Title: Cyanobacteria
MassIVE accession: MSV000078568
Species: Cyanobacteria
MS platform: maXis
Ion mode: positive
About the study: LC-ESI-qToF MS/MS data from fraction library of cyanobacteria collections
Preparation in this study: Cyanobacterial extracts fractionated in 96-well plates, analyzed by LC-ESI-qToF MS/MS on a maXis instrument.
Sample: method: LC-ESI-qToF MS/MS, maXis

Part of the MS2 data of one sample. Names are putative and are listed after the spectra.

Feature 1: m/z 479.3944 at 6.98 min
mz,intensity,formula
133.0875,9,
177.1126,14,
183.2115,4,
195.1206,3,
221.1393,3,
227.2393,5,C15H31O+
265.1628,2,
283.1753,65,C12H27O7+
284.1744,7,
315.2899,5,C19H39O3+
359.3174,2,
377.3246,3,
465.3779,100,C25H53O7+
466.3811,17,
479.3942,3,C26H55O7+ (precursor)
Feature 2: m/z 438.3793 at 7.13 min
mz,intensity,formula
95.0898,3,
125.1347,2,
133.0853,14,
134.1779,2,
161.1268,2,
177.1115,6,
178.1150,3,
183.2119,3,
184.2090,3,
195.1224,3,
198.8401,3,
221.1357,5,
222.1515,3,
227.2363,4,
228.2390,2,
239.1490,57,C10H23O6+
240.1510,9,
270.1556,3,
272.2706,3,
313.2692,2,
315.2890,7,
316.2989,3,
346.8043,3,
373.8379,3,
377.2358,2,
403.3276,2,
416.2478,3,
418.3782,3,
421.3529,100,C23H49O6+
421.8211,3,
421.9110,3,
422.3552,32,
422.4958,3,
423.3603,8,
424.3811,3,
438.3828,9,C23H52NO6+ (precursor)
Feature 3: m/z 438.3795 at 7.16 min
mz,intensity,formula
127.1484,2,
133.0849,14,
151.0953,3,
177.1124,7,
183.2103,6,C13H27+
195.1227,3,
239.1493,41,C10H23O6+
240.1532,8,
271.2636,7,
421.3524,100,C23H49O6+
422.3555,21,
423.3556,5,
438.3757,5,C23H52NO6+ (precursor)
Feature 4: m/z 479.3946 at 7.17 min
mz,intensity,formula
108.0901,3,
121.0981,3,
133.0863,14,
134.0920,4,
145.1002,3,
177.1109,13,
178.1124,8,
179.1392,3,
183.2149,5,
191.0928,4,
195.1253,3,
221.1383,6,
239.1464,5,C10H23O6+
252.9919,3,
264.7074,3,
271.2629,3,
283.1768,45,C12H27O7+
284.1805,5,
315.1992,4,
315.2922,7,C19H39O3+
316.3132,3,
333.2993,3,
347.0455,3,
359.0415,3,
371.2413,3,
391.3236,4,
422.4060,3,
429.7225,3,
436.2742,3,
443.4787,4,
463.3491,3,
465.3787,100,C25H53O7+
465.4507,5,
466.3786,32,
477.3639,4,
479.3948,5,C26H55O7+ (precursor)
Feature 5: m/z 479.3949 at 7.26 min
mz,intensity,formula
95.0840,3,
133.0862,16,
150.9451,3,
161.1319,3,
166.0805,3,
177.1134,14,
183.1436,3,
183.2095,11,C13H27+
184.2144,2,
189.1225,2,
190.0570,3,
195.1252,6,
196.1217,2,
207.0965,4,
217.0985,3,
221.1362,7,
239.1497,9,C10H23O6+
265.1635,3,
266.7838,3,
276.9298,3,
283.0741,3,
283.1743,96,C12H27O7+
284.1816,10,
299.2065,3,
331.2313,3,
396.2127,3,
403.3437,3,
423.2490,3,
435.2728,3,
442.3016,2,
459.8000,3,
465.0856,2,
465.3777,100,C25H53O7+
465.4471,3,
466.3800,22,
477.2744,3,
Feature 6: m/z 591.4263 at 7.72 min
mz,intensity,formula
157.1030,2,
411.3619,100,C29H47O+
412.3660,31,
413.3687,5,
429.3698,11,C29H49O2+
589.4282,12,
591.4244,13,C35H59O7+ (precursor)
Feature 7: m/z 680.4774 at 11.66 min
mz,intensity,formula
173.0939,3,
207.1313,3,
226.9567,4,
364.1752,3,
383.1396,8,C22H24O4P+
384.1452,3,
408.1873,3,
412.2142,3,
423.2088,3,
439.2012,27,C26H32O4P+
441.2012,4,
477.3168,3,
495.2650,81,C30H40O4P+
496.2733,18,
497.2773,6,
499.8614,3,
513.2590,3,
551.3291,27,C34H48O4P+
552.3331,12,
598.4166,3,
607.3930,5,C38H56O4P+
608.4028,4,
613.3458,3,
614.3417,3,
615.6472,3,
636.4268,4,
637.4171,5,
638.4222,4,
639.4144,4,
642.4308,3,
663.4538,100,C42H64O4P+
664.4549,37,
665.4677,10,
677.4380,4,
677.5101,4,
678.4897,7,

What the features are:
1 (479.3944): Likely formula C26H54O7 ([M+H]+, ion C26H55O7+). Likely class: Organooxygen compounds.
Ranked candidates for C26H54O7 [M+H]+: 0.30 3,6,9,12,15,18-Hexaoxadotriacontan-1-ol, CCCCCCCCCCCCCCOCCOCCOCCOCCOCCOCCO; 0.70 something else
2 (438.3793): Likely formula C23H48O6 ([M+NH4]+, ion C23H52NO6+). Likely class: Organooxygen compounds.
Ranked candidates for C23H48O6 [M+NH4]+: 0.37 2-[2-[2-[2-(2-tridecoxyethoxy)ethoxy]ethoxy]ethoxy]ethanol, CCCCCCCCCCCCCOCCOCCOCCOCCOCCO; 0.03 CCCCCCCCCCC(C)COCCOCCOCCOCCOCCO (in silico); 0.60 something else
3 (438.3795): Likely formula C23H48O6 ([M+NH4]+, ion C23H52NO6+). Likely class: Organooxygen compounds.
Ranked candidates for C23H48O6 [M+NH4]+: 0.37 2-[2-[2-[2-(2-tridecoxyethoxy)ethoxy]ethoxy]ethoxy]ethanol, CCCCCCCCCCCCCOCCOCCOCCOCCOCCO; 0.03 CCCCCCCCCCC(C)COCCOCCOCCOCCOCCO (in silico); 0.60 something else
4 (479.3946): Likely formula C26H54O7 ([M+H]+, ion C26H55O7+).
Ranked candidates for C26H54O7 [M+H]+: 0.30 3,6,9,12,15,18-Hexaoxadotriacontan-1-ol, CCCCCCCCCCCCCCOCCOCCOCCOCCOCCOCCO; 0.70 something else
5 (479.3949): Likely formula C26H54O7 ([M+H]+, ion C26H55O7+). Likely class: Organooxygen compounds.
Ranked candidates for C26H54O7 [M+H]+: 0.30 3,6,9,12,15,18-Hexaoxadotriacontan-1-ol, CCCCCCCCCCCCCCOCCOCCOCCOCCOCCOCCO; 0.70 something else
6 (591.4263): Likely formula C35H58O7 ([M+H]+, ion C35H59O7+).
Ranked candidates for C35H58O7 [M+H]+: 0.47 CCC(CCC(C)C1CCC2C3C(=O)C=C4CC(OC5OC(CO)C(O)C(O)C5O)CCC4(C)C3CCC12C)C(C)C; 0.53 something else
7 (680.4774): Ion formula C42H67NO4P+; adduct and structure open.
